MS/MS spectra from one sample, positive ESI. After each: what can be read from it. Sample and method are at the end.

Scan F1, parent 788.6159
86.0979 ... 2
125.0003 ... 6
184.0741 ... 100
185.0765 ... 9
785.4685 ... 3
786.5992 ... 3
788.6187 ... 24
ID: Lipid: PC 36:1 (C44H86NO8P, [M+H]+). Elutes at 777 s.
Peak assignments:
- 125.0003 C2H6O4P+
- 184.0741 C5H15NO4P+
- 788.6187 C44H87NO8P+ precursor

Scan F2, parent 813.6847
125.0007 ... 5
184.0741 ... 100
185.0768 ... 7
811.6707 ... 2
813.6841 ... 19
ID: Fragments are those of a sphingomyelin. Mass fits SM 42:2;O2, C47H93N2O6P, as [M+H]+. Elutes at 735 s.
Peak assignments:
- 125.0007 C2H6O4P+
- 184.0741 C5H15NO4P+
- 813.6841 C47H94N2O6P+ precursor

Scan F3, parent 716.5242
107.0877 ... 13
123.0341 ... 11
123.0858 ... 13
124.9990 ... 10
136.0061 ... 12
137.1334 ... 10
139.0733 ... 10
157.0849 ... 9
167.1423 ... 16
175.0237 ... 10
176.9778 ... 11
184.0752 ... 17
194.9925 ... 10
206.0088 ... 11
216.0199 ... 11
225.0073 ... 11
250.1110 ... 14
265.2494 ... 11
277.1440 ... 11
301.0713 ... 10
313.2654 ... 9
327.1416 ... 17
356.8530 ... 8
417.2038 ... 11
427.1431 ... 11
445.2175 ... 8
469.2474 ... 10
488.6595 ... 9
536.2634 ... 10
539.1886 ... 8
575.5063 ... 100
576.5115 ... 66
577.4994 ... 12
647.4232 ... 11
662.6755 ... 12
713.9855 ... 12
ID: Ion formula C39H75NO8P+; adduct and structure open. Likely class: Glycerophospholipids. Elutes at 734 s.
Peak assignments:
- 124.9990 C2H6O4P+
- 137.1334 C10H17+
- 167.1423 C11H19O+
- 184.0752 C12H10NO+
- 277.1440 C16H21O4+
- 417.2038 C20H34O7P+
- 575.5063 C37H67O4+
- 576.5115 C33H71NO4P+

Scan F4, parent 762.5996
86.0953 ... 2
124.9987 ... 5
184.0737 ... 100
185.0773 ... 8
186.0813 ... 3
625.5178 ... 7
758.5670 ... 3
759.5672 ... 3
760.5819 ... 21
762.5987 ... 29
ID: Level 3: PC 34:0 | C42H84NO8P | [M+H]+. Elutes at 726 s.
Peak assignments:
- 184.0737 C5H15NO4P+
- 762.5987 C42H85NO8P+ precursor

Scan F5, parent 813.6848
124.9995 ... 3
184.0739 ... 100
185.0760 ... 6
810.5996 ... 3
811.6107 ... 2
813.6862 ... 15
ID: SM 42:2;O2, C47H93N2O6P, [M+H]+; sphingomyelin by its class-specific fragments. Elutes at 770 s.
Peak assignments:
- 184.0739 C5H15NO4P+
- 813.6862 C47H94N2O6P+ precursor

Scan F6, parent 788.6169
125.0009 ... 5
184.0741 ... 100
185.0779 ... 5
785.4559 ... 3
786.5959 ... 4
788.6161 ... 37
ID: [M+H]+ of PC 36:1, C44H86NO8P (rule-based lipid annotation). Elutes at 775 s.
Peak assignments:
- 184.0741 C5H15NO4P+
- 788.6161 C44H87NO8P+ precursor

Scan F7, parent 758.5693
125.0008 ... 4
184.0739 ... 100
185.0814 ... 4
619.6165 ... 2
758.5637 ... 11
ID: [M+H]+ of PC 34:2, C42H80NO8P (rule-based lipid annotation). Elutes at 728 s.
Peak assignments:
- 184.0739 C5H15NO4P+
- 185.0814 C9H13O4+
- 758.5637 C42H81NO8P+ precursor

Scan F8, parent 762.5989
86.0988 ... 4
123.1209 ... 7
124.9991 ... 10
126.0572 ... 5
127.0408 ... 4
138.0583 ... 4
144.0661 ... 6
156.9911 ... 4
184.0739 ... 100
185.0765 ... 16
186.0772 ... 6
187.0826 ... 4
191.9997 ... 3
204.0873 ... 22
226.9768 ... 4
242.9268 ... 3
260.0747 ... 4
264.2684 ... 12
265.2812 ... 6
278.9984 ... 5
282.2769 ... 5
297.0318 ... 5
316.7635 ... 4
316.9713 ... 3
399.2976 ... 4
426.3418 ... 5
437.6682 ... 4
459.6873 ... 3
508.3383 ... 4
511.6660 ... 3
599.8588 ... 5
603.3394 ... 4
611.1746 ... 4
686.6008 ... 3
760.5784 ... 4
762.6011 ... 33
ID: phosphatidylcholine; PC 34:0; C42H84NO8P; [M+H]+. Elutes at 796 s.
Peak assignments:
- 124.9991 C2H6O4P+
- 144.0661 C6H10NO3+
- 184.0739 C5H15NO4P+
- 204.0873 C8H14NO5+
- 264.2684 C18H34N+
- 762.6011 C42H85NO8P+ precursor

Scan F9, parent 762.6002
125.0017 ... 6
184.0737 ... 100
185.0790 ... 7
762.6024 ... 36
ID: phosphatidylcholine; PC 34:0; C42H84NO8P; [M+H]+. Elutes at 777 s.
Peak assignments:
- 184.0737 C5H15NO4P+
- 762.6024 C42H85NO8P+ precursor

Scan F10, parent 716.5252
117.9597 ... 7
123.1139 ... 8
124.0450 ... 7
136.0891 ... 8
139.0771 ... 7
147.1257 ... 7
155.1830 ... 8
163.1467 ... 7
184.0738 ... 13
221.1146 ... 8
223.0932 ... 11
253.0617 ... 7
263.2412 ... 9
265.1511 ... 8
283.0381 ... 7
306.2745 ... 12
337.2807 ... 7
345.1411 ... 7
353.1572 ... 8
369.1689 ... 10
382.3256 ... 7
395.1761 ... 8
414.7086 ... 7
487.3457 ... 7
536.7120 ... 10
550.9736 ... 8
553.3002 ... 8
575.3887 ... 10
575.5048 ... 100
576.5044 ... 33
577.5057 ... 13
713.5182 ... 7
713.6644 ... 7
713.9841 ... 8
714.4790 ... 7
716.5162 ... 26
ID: Ion formula C39H75NO8P+; adduct and structure open. Likely class: Glycerophospholipids. Elutes at 746 s.
Peak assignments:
- 184.0738 C5H15NO4P+
- 253.0617 C12H14O4P+
- 575.5048 C37H67O4+
- 716.5162 C39H75NO8P+ precursor

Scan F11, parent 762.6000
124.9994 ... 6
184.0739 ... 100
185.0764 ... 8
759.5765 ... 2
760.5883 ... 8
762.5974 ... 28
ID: Fragments are those of a phosphatidylcholine. Mass fits PC 34:0, C42H84NO8P, as [M+H]+. Elutes at 731 s.
Peak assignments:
- 124.9994 C2H6O4P+
- 184.0739 C5H15NO4P+
- 762.5974 C42H85NO8P+ precursor

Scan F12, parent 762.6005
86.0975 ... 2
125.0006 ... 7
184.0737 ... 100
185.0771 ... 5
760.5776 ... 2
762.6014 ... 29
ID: [M+H]+ of PC 34:0, C42H84NO8P (rule-based lipid annotation). Elutes at 778 s.
Peak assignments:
- 125.0006 C2H6O4P+
- 184.0737 C5H15NO4P+
- 762.6014 C42H85NO8P+ precursor

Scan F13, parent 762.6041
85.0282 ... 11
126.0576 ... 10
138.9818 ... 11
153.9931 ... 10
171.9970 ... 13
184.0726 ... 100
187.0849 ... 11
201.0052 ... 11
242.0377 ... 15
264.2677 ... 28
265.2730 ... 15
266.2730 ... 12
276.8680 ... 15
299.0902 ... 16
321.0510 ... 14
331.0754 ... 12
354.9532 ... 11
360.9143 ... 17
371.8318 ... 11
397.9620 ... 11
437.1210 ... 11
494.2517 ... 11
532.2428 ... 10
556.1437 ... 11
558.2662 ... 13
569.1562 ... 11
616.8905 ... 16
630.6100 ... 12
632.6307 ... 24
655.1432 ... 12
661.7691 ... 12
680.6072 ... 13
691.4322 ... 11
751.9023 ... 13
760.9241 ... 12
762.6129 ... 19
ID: PC 34:0, C42H84NO8P, [M+H]+; phosphatidylcholine by its class-specific fragments. Elutes at 802 s.
Peak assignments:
- 85.0282 C4H5O2+
- 184.0726 C5H15NO4P+
- 264.2677 C18H34N+

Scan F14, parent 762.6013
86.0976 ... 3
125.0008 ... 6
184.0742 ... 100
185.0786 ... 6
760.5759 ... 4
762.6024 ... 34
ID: [M+H]+ of PC 34:0, C42H84NO8P (rule-based lipid annotation). Elutes at 743 s.
Peak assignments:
- 184.0742 C5H15NO4P+
- 762.6024 C42H85NO8P+ precursor

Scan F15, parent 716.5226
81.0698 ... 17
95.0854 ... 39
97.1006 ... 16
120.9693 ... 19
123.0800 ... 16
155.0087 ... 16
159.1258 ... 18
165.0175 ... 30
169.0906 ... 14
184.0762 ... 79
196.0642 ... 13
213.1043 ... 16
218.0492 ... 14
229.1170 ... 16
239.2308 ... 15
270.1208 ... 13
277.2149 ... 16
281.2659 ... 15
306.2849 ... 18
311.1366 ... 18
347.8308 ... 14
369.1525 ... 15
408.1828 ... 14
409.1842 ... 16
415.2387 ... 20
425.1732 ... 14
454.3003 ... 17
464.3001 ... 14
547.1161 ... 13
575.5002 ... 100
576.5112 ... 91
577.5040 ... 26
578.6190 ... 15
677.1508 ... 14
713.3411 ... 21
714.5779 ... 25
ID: Ion formula C39H75NO8P+; adduct and structure open. Likely class: Glycerophospholipids. Elutes at 735 s.
Peak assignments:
- 81.0698 C6H9+
- 95.0854 C7H11+
- 97.1006 C7H13+
- 120.9693 C2H2O4P+
- 123.0800 C8H11O+
- 165.0175 C8H5O4+
- 184.0762 C12H10NO+
- 277.2149 C18H29O2+
- 575.5002 C37H67O4+
- 576.5112 C33H71NO4P+

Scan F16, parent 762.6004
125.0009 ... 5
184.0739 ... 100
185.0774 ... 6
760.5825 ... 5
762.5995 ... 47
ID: phosphatidylcholine; PC 34:0; C42H84NO8P; [M+H]+. Elutes at 744 s.
Peak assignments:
- 184.0739 C5H15NO4P+
- 762.5995 C42H85NO8P+ precursor

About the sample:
Instrument: maXis 4G
Run type: blank
Title: Nobel twin study blood plasma
Tags: blood, serum, twins, NAFLD, Cirrhosis
Repository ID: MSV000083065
